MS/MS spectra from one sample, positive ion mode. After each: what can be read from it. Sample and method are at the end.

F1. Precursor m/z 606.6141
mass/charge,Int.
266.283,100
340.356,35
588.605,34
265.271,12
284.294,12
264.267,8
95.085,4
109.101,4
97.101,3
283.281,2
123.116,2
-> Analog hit: Cer 40:1;O2 | [M+H]+ | delta -15.9949 | -O. So [M+H]+ of C40H79NO2. Likely change: one oxygen fewer (a deoxy form). The scaffold is a hypothesis. RT = 3487 s.
Annotated peaks: 95.085 = C7H11+; 97.101 = C7H13+; 109.101 = C8H13+; 123.116 = C9H15+; 264.267 = C18H34N+; 266.283 = C18H36N+; 284.294 = C18H38NO+; 340.356 = C22H46NO+; 588.605 = C40H78NO+ loss of H2O

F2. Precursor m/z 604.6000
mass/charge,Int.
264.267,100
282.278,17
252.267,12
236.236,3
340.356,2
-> Fragments are those of a ceramide. Mass fits Cer 18:1;O2/22:0, C40H79NO3, as [M+H-H2O]+. RT = 3488 s.
Annotated peaks: 252.267 = C17H34N+; 264.267 = C18H34N+; 282.278 = C18H36NO+

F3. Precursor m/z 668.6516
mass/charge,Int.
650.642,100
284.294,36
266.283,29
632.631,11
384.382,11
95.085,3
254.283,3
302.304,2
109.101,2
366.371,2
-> Likely formula C42H85NO4 ([M+H]+, ion C42H86NO4+). Class: Sphingolipids. RT = 3632 s.
Annotated peaks: 266.283 = C18H36N+; 284.294 = C18H38NO+; 384.382 = C24H50NO2+; 632.631 = C42H82NO2+ loss of 2 H2O; 650.642 = C42H84NO3+ loss of H2O

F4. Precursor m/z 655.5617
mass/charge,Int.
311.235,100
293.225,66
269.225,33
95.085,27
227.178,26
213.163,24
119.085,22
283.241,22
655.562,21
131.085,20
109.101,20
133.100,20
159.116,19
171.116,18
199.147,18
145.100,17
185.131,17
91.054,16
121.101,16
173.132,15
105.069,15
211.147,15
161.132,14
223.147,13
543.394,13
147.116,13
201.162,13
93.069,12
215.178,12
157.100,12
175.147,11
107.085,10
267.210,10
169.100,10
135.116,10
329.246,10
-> The ion is C43H75O4+. Class: Glycerolipids. RT = 3382 s.
Annotated peaks: 91.054 = C7H7+; 93.069 = C7H9+; 95.085 = C7H11+; 105.069 = C8H9+; 107.085 = C8H11+; 109.101 = C8H13+; 119.085 = C9H11+; 121.101 = C9H13+; 131.085 = C10H11+; 133.100 = C10H13+; 135.116 = C10H15+; 145.100 = C11H13+; 147.116 = C11H15+; 157.100 = C12H13+; 159.116 = C12H15+; 161.132 = C12H17+; 169.100 = C13H13+; 171.116 = C13H15+; 173.132 = C13H17+; 175.147 = C13H19+; 185.131 = C14H17+; 199.147 = C15H19+; 201.162 = C15H21+; 211.147 = C16H19+; 213.163 = C16H21+; 215.178 = C16H23+; 223.147 = C17H19+; 227.178 = C17H23+; 267.210 = C20H27+; 269.225 = C20H29+; 283.241 = C21H31+; 293.225 = C22H29+; 311.235 = C22H31O+; 329.246 = C22H33O2+; 655.562 = precursor

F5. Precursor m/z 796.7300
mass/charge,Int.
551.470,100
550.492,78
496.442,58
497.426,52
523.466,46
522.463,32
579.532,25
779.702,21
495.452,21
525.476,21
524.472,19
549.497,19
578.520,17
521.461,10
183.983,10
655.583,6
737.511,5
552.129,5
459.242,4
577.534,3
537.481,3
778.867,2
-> Level 3: TG 46:0 | C49H94O6 | [M+NH4]+. RT = 3962 s.
Annotated peaks: 579.532 = C37H71O4+; 655.583 = C40H79O6+ loss of C9H19N

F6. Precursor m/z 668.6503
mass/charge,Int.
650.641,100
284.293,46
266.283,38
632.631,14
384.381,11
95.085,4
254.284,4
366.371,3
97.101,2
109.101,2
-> Likely formula C42H85NO4 ([M+H]+, ion C42H86NO4+). Class: Sphingolipids. RT = 3491 s.
Annotated peaks: 95.085 = C7H11+; 254.284 = C17H36N+; 266.283 = C18H36N+; 284.293 = C18H38NO+; 384.381 = C24H50NO2+; 632.631 = C42H82NO2+ loss of 2 H2O; 650.641 = C42H84NO3+ loss of H2O

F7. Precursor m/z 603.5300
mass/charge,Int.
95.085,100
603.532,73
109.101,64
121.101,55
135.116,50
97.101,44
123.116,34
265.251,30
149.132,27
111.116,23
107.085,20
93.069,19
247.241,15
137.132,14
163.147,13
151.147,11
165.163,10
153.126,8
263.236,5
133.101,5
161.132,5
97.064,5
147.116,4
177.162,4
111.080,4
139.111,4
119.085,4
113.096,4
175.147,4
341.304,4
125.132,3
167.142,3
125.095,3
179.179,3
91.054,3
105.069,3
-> Likely formula C39H72O5 ([M+H-H2O]+, ion C39H71O4+). Class: Glycerolipids. RT = 3817 s.
Annotated peaks: 93.069 = C7H9+; 95.085 = C7H11+; 97.064 = C6H9O+; 97.101 = C7H13+; 107.085 = C8H11+; 109.101 = C8H13+; 111.080 = C7H11O+; 111.116 = C8H15+; 119.085 = C9H11+; 121.101 = C9H13+; 123.116 = C9H15+; 133.101 = C10H13+; 135.116 = C10H15+; 137.132 = C10H17+; 139.111 = C9H15O+; 147.116 = C11H15+; 149.132 = C11H17+; 151.147 = C11H19+; 153.126 = C10H17O+; 161.132 = C12H17+; 163.147 = C12H19+; 165.163 = C12H21+; 177.162 = C13H21+; 247.241 = C18H31+; 263.236 = C18H31O+; 265.251 = C18H33O+; 603.532 = precursor

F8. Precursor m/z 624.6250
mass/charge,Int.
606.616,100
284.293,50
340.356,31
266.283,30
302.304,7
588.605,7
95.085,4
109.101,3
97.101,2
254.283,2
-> Likely formula C40H81NO3 ([M+H]+, ion C40H82NO3+). Class: Sphingolipids. RT = 3379 s.
Annotated peaks: 95.085 = C7H11+; 266.283 = C18H36N+; 284.293 = C18H38NO+; 302.304 = C18H40NO2+; 340.356 = C22H46NO+; 588.605 = C40H78NO+ loss of 2 H2O; 606.616 = C40H80NO2+ loss of H2O

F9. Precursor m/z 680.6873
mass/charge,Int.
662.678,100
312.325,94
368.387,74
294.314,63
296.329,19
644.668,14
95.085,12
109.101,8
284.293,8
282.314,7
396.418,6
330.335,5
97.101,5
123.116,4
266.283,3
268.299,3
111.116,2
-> Cer 44:0;O2, C44H89NO3, [M+H]+ (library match). Compound class: ceramide. RT = 3839 s.
Annotated peaks: 109.101 = C8H13+; 111.116 = C8H15+; 123.116 = C9H15+; 268.299 = C18H38N+; 282.314 = C19H40N+; 284.293 = C18H38NO+; 294.314 = C20H40N+; 312.325 = C20H42NO+; 330.335 = C20H44NO2+; 368.387 = C24H50NO+; 644.668 = C44H86NO+ loss of 2 H2O; 662.678 = C44H88NO2+ loss of H2O

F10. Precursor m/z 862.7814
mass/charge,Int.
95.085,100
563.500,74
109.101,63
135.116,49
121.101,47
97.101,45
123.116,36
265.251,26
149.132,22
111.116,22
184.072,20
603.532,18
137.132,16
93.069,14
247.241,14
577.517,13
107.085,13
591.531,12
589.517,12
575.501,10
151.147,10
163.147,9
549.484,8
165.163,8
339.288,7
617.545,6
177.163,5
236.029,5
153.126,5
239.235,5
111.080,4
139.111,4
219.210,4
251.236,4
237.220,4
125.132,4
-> triacylglycerol; TG 51:2; C54H100O6; [M+NH4]+. RT = 4082 s.
Annotated peaks: 93.069 = C7H9+; 95.085 = C7H11+; 97.101 = C7H13+; 107.085 = C8H11+; 109.101 = C8H13+; 111.080 = C7H11O+; 111.116 = C8H15+; 121.101 = C9H13+; 123.116 = C9H15+; 135.116 = C10H15+; 137.132 = C10H17+; 139.111 = C9H15O+; 149.132 = C11H17+; 151.147 = C11H19+; 153.126 = C10H17O+; 163.147 = C12H19+; 165.163 = C12H21+; 177.163 = C13H21+; 239.235 = C16H31O+; 247.241 = C18H31+; 265.251 = C18H33O+; 339.288 = C21H39O3+; 549.484 = C35H65O4+; 563.500 = C36H67O4+; 575.501 = C37H67O4+; 577.517 = C37H69O4+; 589.517 = C38H69O4+; 591.531 = C38H71O4+; 603.532 = C39H71O4+; 617.545 = C40H73O4+

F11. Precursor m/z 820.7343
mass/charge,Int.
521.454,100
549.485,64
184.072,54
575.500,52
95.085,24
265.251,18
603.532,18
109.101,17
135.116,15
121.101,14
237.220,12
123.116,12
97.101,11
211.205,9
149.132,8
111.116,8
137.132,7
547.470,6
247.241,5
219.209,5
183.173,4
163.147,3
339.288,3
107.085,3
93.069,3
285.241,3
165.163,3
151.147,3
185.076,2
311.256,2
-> [M+NH4]+ of TG 48:2, C51H94O6 (rule-based lipid annotation). RT = 3950 s.
Annotated peaks: 95.085 = C7H11+; 97.101 = C7H13+; 109.101 = C8H13+; 111.116 = C8H15+; 121.101 = C9H13+; 123.116 = C9H15+; 135.116 = C10H15+; 137.132 = C10H17+; 149.132 = C11H17+; 211.205 = C14H27O+; 219.209 = C16H27+; 237.220 = C16H29O+; 247.241 = C18H31+; 265.251 = C18H33O+; 521.454 = C33H61O4+; 547.470 = C35H63O4+; 549.485 = C35H65O4+; 575.500 = C37H67O4+; 603.532 = C39H71O4+

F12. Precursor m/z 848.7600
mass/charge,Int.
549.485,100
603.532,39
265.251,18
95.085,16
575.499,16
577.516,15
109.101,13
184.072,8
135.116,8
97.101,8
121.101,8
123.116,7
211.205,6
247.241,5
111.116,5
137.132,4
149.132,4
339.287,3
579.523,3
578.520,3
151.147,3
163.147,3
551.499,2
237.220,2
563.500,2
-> Likely formula C53H98O6 ([M+NH4]+, ion C53H102NO6+). Class: Glycerolipids. RT = 4033 s.
Annotated peaks: 95.085 = C7H11+; 97.101 = C7H13+; 109.101 = C8H13+; 111.116 = C8H15+; 121.101 = C9H13+; 123.116 = C9H15+; 135.116 = C10H15+; 137.132 = C10H17+; 149.132 = C11H17+; 211.205 = C14H27O+; 247.241 = C18H31+; 265.251 = C18H33O+; 549.485 = C35H65O4+; 575.499 = C37H67O4+; 577.516 = C37H69O4+; 603.532 = C39H71O4+

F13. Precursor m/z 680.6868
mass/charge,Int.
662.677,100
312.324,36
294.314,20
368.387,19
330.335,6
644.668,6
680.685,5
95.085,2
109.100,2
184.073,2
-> Lipid Cer 44:0;O2 (C44H89NO3, [M+H]+), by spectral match. (ceramide). RT = 3716 s.
Annotated peaks: 109.100 = C8H13+; 294.314 = C20H40N+; 312.324 = C20H42NO+; 330.335 = C20H44NO2+; 368.387 = C24H50NO+; 644.668 = C44H86NO+ loss of 2 H2O; 662.677 = C44H88NO2+ loss of H2O; 680.685 = precursor

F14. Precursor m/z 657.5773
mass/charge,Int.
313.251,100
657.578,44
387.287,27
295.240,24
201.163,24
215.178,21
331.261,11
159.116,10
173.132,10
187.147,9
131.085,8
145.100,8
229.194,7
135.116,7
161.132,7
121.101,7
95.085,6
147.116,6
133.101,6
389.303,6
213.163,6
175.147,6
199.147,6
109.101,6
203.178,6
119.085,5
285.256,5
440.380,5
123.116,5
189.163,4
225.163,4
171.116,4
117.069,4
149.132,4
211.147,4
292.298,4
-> The ion is C43H77O4+. Class: Glycerolipids. RT = 3444 s.
Annotated peaks: 95.085 = C7H11+; 109.101 = C8H13+; 117.069 = C9H9+; 119.085 = C9H11+; 121.101 = C9H13+; 123.116 = C9H15+; 131.085 = C10H11+; 133.101 = C10H13+; 135.116 = C10H15+; 145.100 = C11H13+; 147.116 = C11H15+; 149.132 = C11H17+; 159.116 = C12H15+; 161.132 = C12H17+; 171.116 = C13H15+; 173.132 = C13H17+; 175.147 = C13H19+; 187.147 = C14H19+; 189.163 = C14H21+; 199.147 = C15H19+; 201.163 = C15H21+; 203.178 = C15H23+; 213.163 = C16H21+; 215.178 = C16H23+; 225.163 = C17H21+; 229.194 = C17H25+; 285.256 = C21H33+; 295.240 = C22H31+; 313.251 = C22H33O+; 331.261 = C22H35O2+; 387.287 = C25H39O3+; 389.303 = C25H41O3+; 657.578 = precursor

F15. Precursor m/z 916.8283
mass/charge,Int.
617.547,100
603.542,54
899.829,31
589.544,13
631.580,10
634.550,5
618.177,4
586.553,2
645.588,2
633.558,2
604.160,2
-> The ion is C58H110NO6+. Class: Glycerolipids. RT = 4168 s.
Annotated peaks: 617.547 = C40H73O4+; 899.829 = C58H109NO5+•

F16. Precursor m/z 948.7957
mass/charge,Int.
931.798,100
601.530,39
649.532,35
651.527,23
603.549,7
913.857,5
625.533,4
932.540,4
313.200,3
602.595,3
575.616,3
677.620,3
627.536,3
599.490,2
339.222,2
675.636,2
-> The ion is C61H106NO6+. Class: Glycerolipids. RT = 3972 s.
Annotated peaks: 601.530 = C43H69O+; 603.549 = C43H71O+; 931.798 = C61H105NO5+•

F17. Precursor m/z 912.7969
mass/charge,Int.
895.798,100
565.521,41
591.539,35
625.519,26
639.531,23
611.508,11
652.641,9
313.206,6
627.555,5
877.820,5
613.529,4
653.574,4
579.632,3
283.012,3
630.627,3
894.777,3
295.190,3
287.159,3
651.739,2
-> The ion is C58H106NO6+. Class: Glycerolipids. RT = 4106 s.
Annotated peaks: 565.521 = C39H67NO+•; 625.519 = C41H69O4+; 639.531 = C42H71O4+; 895.798 = C58H105NO5+•

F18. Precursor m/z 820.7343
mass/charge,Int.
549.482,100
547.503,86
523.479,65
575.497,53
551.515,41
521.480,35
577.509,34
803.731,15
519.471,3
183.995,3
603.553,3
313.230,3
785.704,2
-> The ion is C51H98NO6+. Class: Glycerolipids. RT = 4009 s.
Annotated peaks: 547.503 = C36H67O3+; 549.482 = C35H65O4+; 803.731 = C51H97NO5+•

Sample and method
Organism or sample type: Homo sapiens
Instrument: LTQ Orbitrap Velos
Preparation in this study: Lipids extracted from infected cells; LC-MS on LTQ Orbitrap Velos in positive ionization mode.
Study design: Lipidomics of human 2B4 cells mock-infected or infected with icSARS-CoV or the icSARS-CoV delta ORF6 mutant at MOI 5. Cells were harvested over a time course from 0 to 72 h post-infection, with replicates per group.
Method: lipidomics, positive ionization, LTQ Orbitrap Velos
Strain: 2B4
Treatment: icSARS-CoV infection
Dose: MOI 5
Material: cells
Time: 48 h post-infection
Data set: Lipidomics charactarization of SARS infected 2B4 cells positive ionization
Tags: proteomics
